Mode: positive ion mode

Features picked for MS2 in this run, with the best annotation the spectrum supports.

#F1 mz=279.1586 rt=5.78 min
- 93.0698 = 12 C7H9+
- 105.0697 = 14 C8H9+
- 107.0852 = 11 C8H11+
- 109.0647 = 12 C7H9O+
- 119.0854 = 16 C9H11+
- 121.1010 = 11 C9H13+
- 131.0853 = 12 C10H11+
- 133.1009 = 17
- 135.0802 = 13 C9H11O+
- 137.0595 = 29 C8H9O2+
- 145.1011 = 14
- 149.0233 = 10 C8H5O3+
- 149.0961 = 11 C10H13O+
- 159.0802 = 11 C11H11O+
- 159.1167 = 17 C12H15+
- 161.0959 = 15 C11H13O+
- 163.0751 = 13 C10H11O2+
- 173.0958 = 17 C12H13O+
- 173.1324 = 14 C13H17+
- 175.1115 = 25 C12H15O+
- 177.0906 = 18 C11H13O2+
- 187.1115 = 13 C13H15O+ (loss of C3H8O3)
- 191.1058 = 11 C12H15O2+ (loss of C4H8O2)
- 193.1218 = 16 C12H17O2+ (loss of C4H6O2)
- 201.1269 = 14 C14H17O+ (loss of C2H6O3)
- 203.1059 = 11 C13H15O2+ (loss of C3H8O2)
- 215.1066 = 19 C14H15O2+ (loss of C2H8O2)
- 215.1426 = 15 C15H19O+ (loss of CH2O2 + H2O)
- 219.1372 = 17 C14H19O2+ (loss of C2H4O2)
- 233.0917 = 26
- 233.1168 = 19 C14H17O3+ (loss of C2H6O)
- 233.1525 = 17 C15H21O2+ (loss of CH2O2)
- 243.1376 = 20 C16H19O2+ (loss of 2 H2O)
- 261.1116 = 21
- 261.1482 = 34 C16H21O3+ (loss of H2O)
- 279.1583 = 100 precursor
Result: Composition C16H23O4+; not identified further. Estimated probability 1.00.

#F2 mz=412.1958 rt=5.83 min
- 83.0491 = 12 C5H7O+
- 145.1008 = 14
- 171.1162 = 12 C13H15+
- 173.0956 = 14 C12H13O+
- 175.1113 = 12 C12H15O+
- 177.0901 = 12 C11H13O2+
- 187.1110 = 13 C13H15O+
- 225.1275 = 12 C16H17O+
- 239.1429 = 13 C17H19O+
- 243.1377 = 15 C16H19O2+
- 257.1164 = 14
- 257.1524 = 13 C17H21O2+
- 267.1374 = 17 C18H19O2+
- 269.1526 = 12 C18H21O2+
- 271.1315 = 17 C17H19O3+
- 285.1476 = 28 C18H21O3+
- 287.1633 = 13 C18H23O3+
- 289.1426 = 16 C17H21O4+
- 295.1314 = 13 C19H19O3+
- 303.1578 = 27 C18H23O4+
- 313.1422 = 44 C19H21O4+ (loss of CH9NO4)
- 313.1783 = 16
- 317.1365 = 19 C18H21O5+ (loss of C2H9NO3)
- 331.1531 = 62 C19H23O5+ (loss of CH7NO3)
- 331.1892 = 14
- 335.1469 = 14
- 341.1432 = 17
- 341.1702 = 18
- 349.1638 = 35 C19H25O6+ (loss of CH5NO2)
- 359.1095 = 12
- 359.1482 = 60 C20H23O6+ (loss of 2 H2O + NH3)
- 359.1855 = 21
- 377.1578 = 100 C20H25O7+ (loss of H2O + NH3)
- 377.1949 = 14
- 395.1686 = 50 C20H27O8+ (loss of NH3)
- 412.1975 = 15 precursor
Result: C20H30NO8+; most likely C20H26O8 as [M+NH4]+. No structure assigned. Estimated probability 0.97.

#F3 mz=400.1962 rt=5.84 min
- 133.1012 = 10
- 161.0959 = 9 C11H13O+
- 213.1271 = 9 C15H17O+
- 215.1429 = 9 C15H19O+
- 227.1422 = 9 C16H19O+
- 231.1376 = 13 C15H19O2+
- 241.1230 = 9
- 245.1164 = 9
- 245.1534 = 10 C16H21O2+
- 255.1377 = 16 C17H19O2+
- 257.1536 = 11 C17H21O2+
- 259.1322 = 17 C16H19O3+
- 273.1475 = 30 C17H21O3+
- 277.1425 = 14 C16H21O4+
- 283.1322 = 16 C18H19O3+
- 287.1272 = 12 C17H19O4+
- 291.1583 = 22 C17H23O4+
- 301.1425 = 48 C18H21O4+ (loss of CH9NO4)
- 301.1779 = 13
- 305.1375 = 16 C17H21O5+ (loss of C2H9NO3)
- 319.1163 = 10 C17H19O6+ (loss of C2H11NO2)
- 319.1529 = 63 C18H23O5+ (loss of CH7NO3)
- 319.1895 = 12
- 323.1472 = 12 C17H23O6+ (loss of C2H7NO2)
- 329.1373 = 24 C19H21O5+ (loss of H9NO3)
- 329.1740 = 14
- 333.1337 = 11 C18H21O6+ (loss of CH9NO2)
- 337.1628 = 42 C18H25O6+ (loss of CH5NO2)
- 347.1478 = 65 C19H23O6+ (loss of 2 H2O + NH3)
- 347.1855 = 29
- 351.1434 = 20 C18H23O7+ (loss of CH7NO)
- 359.1456 = 14
- 365.1208 = 12
- 365.1586 = 100 C19H25O7+ (loss of H2O + NH3)
- 365.1964 = 24
- 383.1691 = 48 C19H27O8+ (loss of NH3)
Result: C19H30NO8+; most likely C19H26O8 as [M+NH4]+. No structure assigned. Estimated probability 0.95.

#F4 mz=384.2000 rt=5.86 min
- 101.0595 = 19 C5H9O2+
- 107.0855 = 12 C8H11+
- 109.0646 = 11 C7H9O+
- 117.0544 = 23 C5H9O3+
- 157.1008 = 11 C12H13+
- 159.1165 = 14 C12H15+
- 171.1162 = 13 C13H15+
- 187.1456 = 13
- 203.1066 = 12 C13H15O2+
- 229.1219 = 12
- 231.1380 = 10 C15H19O2+
- 243.1379 = 15 C16H19O2+
- 257.1179 = 12
- 257.1530 = 21 C17H21O2+
- 267.1378 = 12 C18H19O2+
- 271.1329 = 10 C17H19O3+
- 275.1270 = 13 C16H19O4+
- 275.1608 = 10
- 285.1116 = 11 C17H17O4+ (loss of C2H13NO3)
- 285.1476 = 37 C18H21O3+ (loss of CH9NO4)
- 289.1423 = 15 C17H21O4+ (loss of C2H9NO3)
- 303.1219 = 19 C17H19O5+ (loss of C2H11NO2)
- 303.1580 = 51 C18H23O4+ (loss of CH7NO3)
- 307.1529 = 14 C17H23O5+ (loss of C2H7NO2)
- 313.1426 = 24 C19H21O4+ (loss of H9NO3)
- 316.2297 = 14
- 321.1320 = 18 C17H21O6+ (loss of C2H9NO)
- 321.1690 = 30 C18H25O5+ (loss of CH5NO2)
- 331.1160 = 13
- 331.1533 = 65 C19H23O5+ (loss of 2 H2O + NH3)
- 331.1897 = 16
- 349.1263 = 31
- 349.1642 = 100 C19H25O6+ (loss of H2O + NH3)
- 349.2013 = 13
- 367.1360 = 25
- 367.1747 = 54 C19H27O7+ (loss of NH3)
Result: C19H30NO7+; most likely C19H26O7 as [M+NH4]+. No structure assigned. Estimated probability 0.96.

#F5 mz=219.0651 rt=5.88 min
- 91.0540 = 6 C7H7+
- 105.0697 = 4
- 115.0540 = 4 C9H7+
- 116.0618 = 3
- 117.0696 = 2
- 119.0492 = 2
- 119.0853 = 3
- 131.0487 = 3
- 131.0852 = 5 C10H11+ (loss of C2O4)
- 143.0490 = 13 C10H7O+ (loss of C2H4O3)
- 145.1008 = 7
- 159.0438 = 9 C10H7O2+ (loss of C2H4O2)
- 159.0802 = 5
- 159.1166 = 8
- 160.0517 = 30 C10H8O2+•
- 161.0957 = 2
- 173.0958 = 8
- 173.1321 = 6
- 175.0750 = 100 C11H11O2+ (loss of CO2)
- 177.0900 = 3
- 187.0386 = 19 C11H7O3+ (loss of CH4O)
- 191.1057 = 2
- 191.1422 = 3
- 201.0898 = 5
- 201.1266 = 4
- 205.0491 = 15 C11H9O4+ (loss of CH2)
- 219.0650 = 20 precursor
Result: Composition C12H11O4+; not identified further. Estimated probability 1.00.

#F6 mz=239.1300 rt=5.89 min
- 93.0697 = 4 C7H9+
- 95.0854 = 3 C7H11+
- 105.0697 = 4 C8H9+
- 107.0853 = 8 C8H11+
- 109.0646 = 5 C7H9O+
- 109.1010 = 9 C8H13+
- 111.0802 = 5 C7H11O+
- 119.0853 = 7 C9H11+
- 121.1009 = 4 C9H13+
- 123.0801 = 4 C8H11O+
- 125.0959 = 5 C8H13O+
- 133.1008 = 8
- 135.0802 = 6 C9H11O+
- 135.1165 = 11 C10H15+
- 137.0595 = 7 C8H9O2+
- 137.0958 = 5 C9H13O+
- 141.0543 = 14 C7H9O3+ (loss of C6H10O)
- 147.1165 = 6 C11H15+ (loss of C2H4O4)
- 149.0958 = 4 C10H13O+ (loss of C3H6O3)
- 151.0751 = 4 C9H11O2+ (loss of C4H8O2)
- 151.1114 = 5 C10H15O+ (loss of C3H4O3)
- 161.0957 = 5 C11H13O+ (loss of C2H6O3)
- 165.1271 = 3 C11H17O+ (loss of C2H2O3)
- 169.1223 = 5 C10H17O2+ (loss of C3H2O2)
- 175.1114 = 12 C12H15O+ (loss of CH2O2 + H2O)
- 179.0706 = 4 C10H11O3+ (loss of C3H8O)
- 179.1063 = 9 C11H15O2+ (loss of C2H4O2)
- 181.0854 = 4 C10H13O3+ (loss of C3H6O)
- 183.0650 = 6 C9H11O4+ (loss of C4H8)
- 193.0855 = 14 C11H13O3+ (loss of C2H6O)
- 193.1219 = 32 C12H17O2+ (loss of CH2O2)
- 197.1167 = 26 C11H17O3+ (loss of C2H2O)
- 203.1063 = 6 C13H15O2+ (loss of 2 H2O)
- 221.1169 = 20 C13H17O3+ (loss of H2O)
- 221.1509 = 4
- 239.1273 = 100 precursor
Result: Composition C13H19O4+; not identified further. Estimated probability 0.92.

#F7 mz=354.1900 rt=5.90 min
- 109.0648 = 7 C7H9O+
- 119.0852 = 7 C9H11+
- 145.1014 = 7
- 161.0959 = 8 C11H13O+
- 171.1161 = 8 C13H15+
- 185.1317 = 7 C14H17+
- 201.1267 = 8 C14H17O+
- 203.1060 = 8 C13H15O2+
- 205.1219 = 7 C13H17O2+
- 213.1272 = 10 C15H17O+
- 217.1225 = 12 C14H17O2+
- 227.1427 = 11 C16H19O+
- 229.1228 = 9 C15H17O2+
- 229.1583 = 8 C16H21O+
- 231.1376 = 15 C15H19O2+
- 245.1169 = 15 C15H17O3+
- 245.1530 = 17 C16H21O2+
- 255.1381 = 15 C17H19O2+ (loss of CH9NO4)
- 259.1323 = 15 C16H19O3+ (loss of C2H9NO3)
- 263.1271 = 18 C15H19O4+ (loss of C3H9NO2)
- 273.1121 = 7 C16H17O4+ (loss of C2H11NO2)
- 273.1479 = 39 C17H21O3+ (loss of CH7NO3)
- 275.1638 = 8 C17H23O3+ (loss of CH5NO3)
- 277.1430 = 13 C16H21O4+ (loss of C2H7NO2)
- 283.1323 = 9 C18H19O3+ (loss of H9NO3)
- 291.1222 = 13 C16H19O5+ (loss of C2H9NO)
- 291.1581 = 32 C17H23O4+ (loss of CH5NO2)
- 301.1426 = 46 C18H21O4+ (loss of 2 H2O + NH3)
- 301.1782 = 15
- 319.1167 = 15
- 319.1530 = 100 C18H23O5+ (loss of H2O + NH3)
- 319.1894 = 13
- 336.1818 = 9
- 337.1269 = 19
- 337.1640 = 89 C18H25O6+ (loss of NH3)
- 354.1944 = 18 precursor
Result: Composition C18H28NO6+; not identified further. Estimated probability 1.00.

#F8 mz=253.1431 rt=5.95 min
- 83.0491 = 8 C5H7O+
- 93.0697 = 12 C7H9+
- 95.0490 = 6 C6H7O+
- 95.0853 = 12 C7H11+
- 97.0646 = 21 C6H9O+
- 105.0697 = 7 C8H9+
- 107.0854 = 19 C8H11+
- 109.0646 = 9 C7H9O+
- 111.0801 = 8 C7H11O+
- 119.0852 = 11 C9H11+
- 121.1009 = 8 C9H13+
- 123.0802 = 15 C8H11O+
- 125.0959 = 8 C8H13O+
- 131.0851 = 6 C10H11+
- 133.1009 = 10
- 135.0801 = 7 C9H11O+
- 137.0958 = 8 C9H13O+
- 139.0749 = 9 C8H11O2+
- 147.0801 = 6 C10H11O+
- 147.1166 = 12 C11H15+
- 151.0752 = 15 C9H11O2+
- 151.1113 = 12 C10H15O+
- 153.0909 = 6 C9H13O2+
- 161.0957 = 8 C11H13O+ (loss of C3H8O3)
- 161.1322 = 6 C12H17+ (loss of C2H4O4)
- 165.0907 = 6 C10H13O2+ (loss of C4H8O2)
- 165.1269 = 7 C11H17O+ (loss of C3H4O3)
- 171.1162 = 9 C13H15+ (loss of CH6O4)
- 175.1115 = 15 C12H15O+ (loss of C2H6O3)
- 189.1268 = 23 C13H17O+ (loss of CH2O2 + H2O)
- 193.1219 = 34 C12H17O2+ (loss of C2H4O2)
- 199.1114 = 8 C14H15O+ (loss of 3 H2O)
- 207.1376 = 81 C13H19O2+ (loss of CH2O2)
- 217.1220 = 48 C14H17O2+ (loss of 2 H2O)
- 235.1323 = 100 C14H19O3+ (loss of H2O)
- 253.1424 = 73 precursor
Result: C14H21O4+; most likely C14H20O4 as [M+H]+. No structure assigned. Estimated probability 0.98.

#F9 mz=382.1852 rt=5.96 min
- 149.0961 = 14 C10H13O+
- 151.0751 = 13 C9H11O2+
- 157.1007 = 18 C12H13+
- 171.1167 = 16 C13H15+
- 185.1323 = 13 C14H17+
- 201.1270 = 14 C14H17O+
- 213.1267 = 14 C15H17O+
- 215.1067 = 14 C14H15O2+
- 215.1426 = 17 C15H19O+
- 227.1429 = 18 C16H19O+
- 231.1377 = 14 C15H19O2+
- 255.1371 = 26 C17H19O2+
- 257.1534 = 19 C17H21O2+
- 259.1322 = 18 C16H19O3+
- 269.1163 = 14 C17H17O3+
- 269.1530 = 15 C18H21O2+
- 273.1475 = 22 C17H21O3+
- 283.1325 = 24 C18H19O3+ (loss of CH9NO4)
- 283.1680 = 17
- 287.1278 = 21 C17H19O4+ (loss of C2H9NO3)
- 287.1633 = 14 C18H23O3+ (loss of CH5NO4)
- 301.1426 = 72 C18H21O4+ (loss of CH7NO3)
- 301.1789 = 28
- 305.1375 = 20 C17H21O5+ (loss of C2H7NO2)
- 310.0505 = 21
- 311.1269 = 18 C19H19O4+ (loss of H9NO3)
- 311.1631 = 21
- 319.1524 = 68 C18H23O5+ (loss of CH5NO2)
- 329.1372 = 54 C19H21O5+ (loss of 2 H2O + NH3)
- 329.1741 = 50
- 347.1482 = 97 C19H23O6+ (loss of H2O + NH3)
- 347.1855 = 52
- 364.1779 = 15
- 365.1589 = 100 C19H25O7+ (loss of NH3)
- 365.1970 = 23
- 382.1866 = 43 precursor
Result: Composition C19H28NO7+; not identified further. Estimated probability 1.00.

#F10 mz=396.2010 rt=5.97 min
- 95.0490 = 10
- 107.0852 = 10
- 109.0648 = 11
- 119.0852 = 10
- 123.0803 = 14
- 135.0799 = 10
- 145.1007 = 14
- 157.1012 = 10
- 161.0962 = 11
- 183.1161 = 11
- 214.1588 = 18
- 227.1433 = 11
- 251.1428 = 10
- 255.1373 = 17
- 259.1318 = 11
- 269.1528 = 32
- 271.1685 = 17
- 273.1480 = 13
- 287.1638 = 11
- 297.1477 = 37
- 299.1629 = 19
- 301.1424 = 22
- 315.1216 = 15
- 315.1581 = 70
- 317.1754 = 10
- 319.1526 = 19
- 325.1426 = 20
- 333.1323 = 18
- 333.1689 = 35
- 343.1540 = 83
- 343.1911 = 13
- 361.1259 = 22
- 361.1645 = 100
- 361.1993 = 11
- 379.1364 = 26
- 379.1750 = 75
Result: Unassigned.

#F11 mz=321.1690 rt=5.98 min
- 95.0854 = 16 C7H11+
- 97.0651 = 13 C6H9O+
- 107.0853 = 16 C8H11+
- 109.0645 = 16 C7H9O+
- 119.0855 = 13 C9H11+
- 123.0803 = 13 C8H11O+
- 133.1008 = 14
- 135.0804 = 12 C9H11O+
- 145.1010 = 15
- 147.0804 = 13 C10H11O+
- 151.0754 = 13 C9H11O2+
- 157.1007 = 15 C12H13+
- 159.1167 = 18 C12H15+
- 161.0961 = 12 C11H13O+
- 171.1164 = 15 C13H15+
- 173.0958 = 16 C12H13O+
- 173.1322 = 12 C13H17+
- 175.1114 = 16 C12H15O+
- 187.1119 = 15 C13H15O+
- 201.1264 = 12 C14H17O+
- 203.1058 = 13 C13H15O2+
- 215.1438 = 14
- 229.1220 = 15 C15H17O2+ (loss of C3H8O3)
- 229.1589 = 13 C16H21O+ (loss of C2H4O4)
- 243.1392 = 23
- 244.1257 = 26
- 245.1155 = 13
- 257.1532 = 32 C17H21O2+ (loss of CH2O2 + H2O)
- 261.1502 = 16
- 275.1641 = 24 C17H23O3+ (loss of CH2O2)
- 285.1477 = 31 C18H21O3+ (loss of 2 H2O)
- 286.1361 = 12
- 303.1228 = 13
- 303.1583 = 61 C18H23O4+ (loss of H2O)
- 303.1973 = 17
- 321.1682 = 100 precursor
Result: Composition C18H25O5+; not identified further. Estimated probability 0.99.

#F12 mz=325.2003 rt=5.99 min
- 93.0698 = 11 C7H9+
- 95.0488 = 8 C6H7O+
- 95.0854 = 12 C7H11+
- 97.0646 = 13 C6H9O+
- 99.0438 = 100 C5H7O2+
- 107.0854 = 12 C8H11+
- 109.0645 = 14 C7H9O+
- 109.1010 = 13 C8H13+
- 111.0801 = 14 C7H11O+
- 113.0959 = 10 C7H13O+
- 119.0853 = 15 C9H11+
- 121.0645 = 23 C8H9O+
- 121.1008 = 15 C9H13+
- 133.1008 = 22
- 135.0802 = 9 C9H11O+
- 135.1163 = 9 C10H15+
- 137.0958 = 40 C9H13O+
- 145.1005 = 8
- 151.1114 = 10 C10H15O+
- 153.0908 = 11 C9H13O2+
- 155.0704 = 15 C8H11O3+
- 155.1063 = 28 C9H15O2+
- 159.1165 = 8 C12H15+
- 161.0958 = 22 C11H13O+
- 173.1322 = 15 C13H17+
- 179.1064 = 28 C11H15O2+
- 191.1422 = 16 C13H19O+
- 243.1375 = 10 C16H19O2+ (loss of C2H10O3)
- 247.1324 = 8 C15H19O3+ (loss of C3H10O2)
- 261.1472 = 12 C16H21O3+ (loss of C2H8O2)
- 271.1681 = 11 C18H23O2+ (loss of 3 H2O)
- 289.1423 = 15
- 289.1786 = 24 C18H25O3+ (loss of 2 H2O)
- 307.1524 = 17
- 307.1891 = 55 C18H27O4+ (loss of H2O)
- 308.1543 = 11
Result: Composition C18H29O5+; not identified further. Estimated probability 0.97.

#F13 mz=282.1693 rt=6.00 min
- 97.0646 = 3
- 105.0696 = 2
- 111.0802 = 3
- 123.0801 = 3
- 131.0851 = 3
- 143.0852 = 6 C11H11+
- 145.1008 = 3
- 155.0851 = 4 C12H11+
- 157.1009 = 6 C12H13+
- 159.0801 = 3
- 159.1165 = 6 C12H15+
- 168.0929 = 6
- 169.1008 = 2
- 173.0957 = 3
- 173.1321 = 8 C13H17+
- 175.1113 = 2
- 183.1164 = 60 C14H15+ (loss of CH9NO4)
- 185.1319 = 2
- 187.0750 = 2
- 187.1112 = 6 C13H15O+ (loss of C2H9NO3)
- 201.1269 = 31 C14H17O+ (loss of CH7NO3)
- 211.1112 = 13 C15H15O+ (loss of H9NO3)
- 219.1377 = 3
- 229.1218 = 100 C15H17O2+ (loss of 2 H2O + NH3)
- 247.1322 = 39 C15H19O3+ (loss of H2O + NH3)
- 265.1426 = 70 C15H21O4+ (loss of NH3)
- 282.1689 = 8 precursor
Result: C15H24NO4+; most likely C15H20O4 as [M+NH4]+. No structure assigned. Estimated probability 0.99.

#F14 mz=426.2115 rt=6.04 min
- 93.0698 = 16 C7H9+
- 95.0852 = 15 C7H11+
- 96.0806 = 21
- 97.0647 = 14 C6H9O+
- 107.0854 = 15 C8H11+
- 109.0647 = 15 C7H9O+
- 121.1010 = 14 C9H13+
- 133.1005 = 15
- 135.0800 = 14 C9H11O+
- 145.1012 = 20
- 151.0753 = 16 C9H11O2+
- 161.0957 = 15 C11H13O+
- 197.1323 = 14 C15H17+
- 257.1533 = 14 C17H21O2+
- 281.1531 = 17 C19H21O2+
- 285.1476 = 21 C18H21O3+
- 299.1632 = 33 C19H23O3+
- 303.1579 = 16 C18H23O4+
- 309.1476 = 18 C20H21O3+
- 313.1423 = 14 C19H21O4+
- 317.1377 = 17 C18H21O5+
- 317.1737 = 22 C19H25O4+
- 327.1583 = 42 C20H23O4+ (loss of CH9NO4)
- 331.1536 = 21 C19H23O5+ (loss of C2H9NO3)
- 345.1313 = 16 C19H21O6+ (loss of C2H11NO2)
- 345.1692 = 56 C20H25O5+ (loss of CH7NO3)
- 355.1529 = 25 C21H23O5+ (loss of H9NO3)
- 355.1900 = 14
- 363.1417 = 18 C19H23O7+ (loss of C2H9NO)
- 363.1815 = 33
- 373.1638 = 56 C21H25O6+ (loss of 2 H2O + NH3)
- 373.2021 = 25
- 391.1357 = 21
- 391.1758 = 100 C21H27O7+ (loss of H2O + NH3)
- 409.1892 = 52
- 426.2119 = 14 precursor
Result: Composition C21H32NO8+; not identified further. Estimated probability 1.00.

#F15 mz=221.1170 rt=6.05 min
- 85.0283 = 8 C4H5O2+
- 93.0697 = 8 C7H9+
- 95.0854 = 13 C7H11+
- 97.1011 = 6 C7H13+
- 99.0438 = 10 C5H7O2+
- 105.0697 = 11 C8H9+
- 107.0853 = 10 C8H11+
- 109.0645 = 7 C7H9O+
- 109.1010 = 6 C8H13+
- 119.0853 = 17 C9H11+
- 121.0646 = 13 C8H9O+
- 123.0801 = 6 C8H11O+ (loss of C5H6O2)
- 131.0850 = 7 C10H11+ (loss of C3H6O3)
- 133.0647 = 6 C9H9O+ (loss of C4H8O2)
- 133.1008 = 23
- 135.0799 = 10 C9H11O+ (loss of C4H6O2)
- 137.0597 = 14 C8H9O2+ (loss of C5H8O)
- 137.0959 = 41 C9H13O+ (loss of C4H4O2)
- 141.0540 = 6 C7H9O3+ (loss of C6H8)
- 147.0805 = 8 C10H11O+ (loss of C3H6O2)
- 147.1165 = 17 C11H15+ (loss of C2H2O3)
- 149.0594 = 14 C9H9O2+ (loss of C4H8O)
- 157.1009 = 16 C12H13+ (loss of CH2O2 + H2O)
- 159.1166 = 16 C12H15+ (loss of CH2O3)
- 161.0594 = 15 C10H9O2+ (loss of C3H8O)
- 161.0958 = 29 C11H13O+ (loss of C2H4O2)
- 161.1322 = 7
- 163.0751 = 25 C10H11O2+ (loss of C3H6O)
- 165.0541 = 9 C9H9O3+ (loss of C4H8)
- 175.1114 = 44 C12H15O+ (loss of CH2O2)
- 179.1063 = 35 C11H15O2+ (loss of C2H2O)
- 185.0592 = 11
- 193.1218 = 45 C12H17O2+ (loss of CO)
- 203.0701 = 11
- 203.1047 = 34
- 221.1164 = 100 precursor
Result: Composition C13H17O3+; not identified further. Estimated probability 1.00.

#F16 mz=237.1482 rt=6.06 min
- 81.0699 = 3 C6H9+
- 83.0492 = 3 C5H7O+
- 93.0698 = 5 C7H9+
- 95.0490 = 3 C6H7O+
- 99.0439 = 5 C5H7O2+
- 105.0697 = 3 C8H9+
- 107.0854 = 5 C8H11+
- 109.0646 = 6 C7H9O+
- 119.0854 = 4 C9H11+
- 121.0646 = 6 C8H9O+
- 121.1008 = 4 C9H13+
- 131.0853 = 6 C10H11+
- 133.1008 = 4
- 135.0802 = 7 C9H11O+
- 135.1164 = 3 C10H15+
- 137.0595 = 6 C8H9O2+
- 139.0751 = 5 C8H11O2+ (loss of C6H10O)
- 144.0930 = 3
- 145.1010 = 3
- 149.0961 = 4 C10H13O+ (loss of C4H8O2)
- 151.0753 = 3 C9H11O2+ (loss of C5H10O)
- 159.1166 = 31 C12H15+ (loss of C2H6O3)
- 161.0959 = 5 C11H13O+ (loss of C3H8O2)
- 163.0751 = 11 C10H11O2+ (loss of C4H10O)
- 163.1117 = 3 C11H15O+ (loss of C3H6O2)
- 173.0956 = 3 C12H13O+ (loss of C2H8O2)
- 173.1323 = 5 C13H17+ (loss of CH2O2 + H2O)
- 177.0911 = 3 C11H13O2+ (loss of C3H8O)
- 177.1271 = 11 C12H17O+ (loss of C2H4O2)
- 181.0856 = 17 C10H13O3+ (loss of C4H8)
- 191.1063 = 5 C12H15O2+ (loss of C2H6O)
- 191.1422 = 3 C13H19O+ (loss of CH2O2)
- 201.1270 = 4 C14H17O+ (loss of 2 H2O)
- 219.1021 = 4
- 219.1375 = 13 C14H19O2+ (loss of H2O)
- 237.1481 = 100 precursor
Result: C14H21O3+; most likely C14H20O3 as [M+H]+. No structure assigned. Estimated probability 0.90.

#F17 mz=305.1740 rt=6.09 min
- 95.0490 = 3 C6H7O+
- 105.0697 = 3 C8H9+
- 107.0855 = 4 C8H11+
- 109.0648 = 3 C7H9O+
- 121.0647 = 3 C8H9O+
- 135.0797 = 3 C9H11O+
- 137.0596 = 4 C8H9O2+
- 145.1009 = 3
- 157.1009 = 3 C12H13+
- 159.0805 = 3 C11H11O+
- 159.1165 = 4 C12H15+
- 161.0952 = 3 C11H13O+
- 175.1116 = 3 C12H15O+
- 185.0958 = 3 C13H13O+
- 187.1116 = 5 C13H15O+
- 189.1271 = 3 C13H17O+
- 199.1112 = 4 C14H15O+
- 201.1276 = 3 C14H17O+
- 203.1061 = 5 C13H15O2+
- 217.1225 = 3 C14H17O2+ (loss of C4H8O2)
- 221.1170 = 34 C13H17O3+ (loss of C5H8O)
- 227.1419 = 5 C16H19O+ (loss of C2H6O3)
- 229.1221 = 3 C15H17O2+ (loss of C3H8O2)
- 241.1209 = 3 C16H17O2+ (loss of C2H8O2)
- 241.1582 = 4 C17H21O+ (loss of CH2O2 + H2O)
- 243.1361 = 3
- 245.1152 = 3
- 245.1525 = 5 C16H21O2+ (loss of C2H4O2)
- 247.1330 = 3 C15H19O3+ (loss of C3H6O)
- 259.1321 = 4 C16H19O3+ (loss of C2H6O)
- 259.1687 = 4 C17H23O2+ (loss of CH2O2)
- 263.1641 = 3 C16H23O3+ (loss of C2H2O)
- 269.1531 = 6 C18H21O2+ (loss of 2 H2O)
- 287.1283 = 5
- 287.1636 = 10 C18H23O3+ (loss of H2O)
- 305.1740 = 100 precursor
Result: Composition C18H25O4+; not identified further. Estimated probability 1.00.

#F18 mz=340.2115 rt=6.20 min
- 79.0542 = 13 C6H7+
- 80.0495 = 7 C5H6N+
- 81.0698 = 13 C6H9+
- 91.0541 = 22 C7H7+
- 93.0697 = 17 C7H9+
- 95.0853 = 8 C7H11+
- 105.0697 = 16 C8H9+
- 107.0489 = 14 C7H7O+
- 107.0853 = 10 C8H11+
- 117.0696 = 14 C9H9+
- 119.0854 = 17 C9H11+
- 121.1009 = 7 C9H13+
- 129.0695 = 12 C10H9+
- 131.0853 = 21 C10H11+
- 133.0646 = 10 C9H9O+
- 133.1009 = 12
- 143.0852 = 13 C11H11+
- 145.1008 = 14
- 147.0802 = 11 C10H11O+
- 147.1164 = 7 C11H15+
- 155.0850 = 7 C12H11+
- 157.1009 = 12 C12H13+
- 159.1164 = 9 C12H15+
- 169.1006 = 8 C13H13+
- 171.1164 = 11 C13H15+
- 173.1320 = 7 C13H17+
- 183.1164 = 9 C14H15+
- 277.1424 = 7 C16H21O4+ (loss of C2H9NO)
- 286.1791 = 19 C18H24NO2+ (loss of 3 H2O)
- 287.1634 = 7 C18H23O3+ (loss of 2 H2O + NH3)
- 304.1896 = 47 C18H26NO3+ (loss of 2 H2O)
- 305.1372 = 13
- 305.1734 = 11 C18H25O4+ (loss of H2O + NH3)
- 322.2005 = 100 C18H28NO4+ (loss of H2O)
- 323.1480 = 14
- 340.2146 = 17 precursor
Result: Composition C18H30NO5+; not identified further. Estimated probability 1.00.
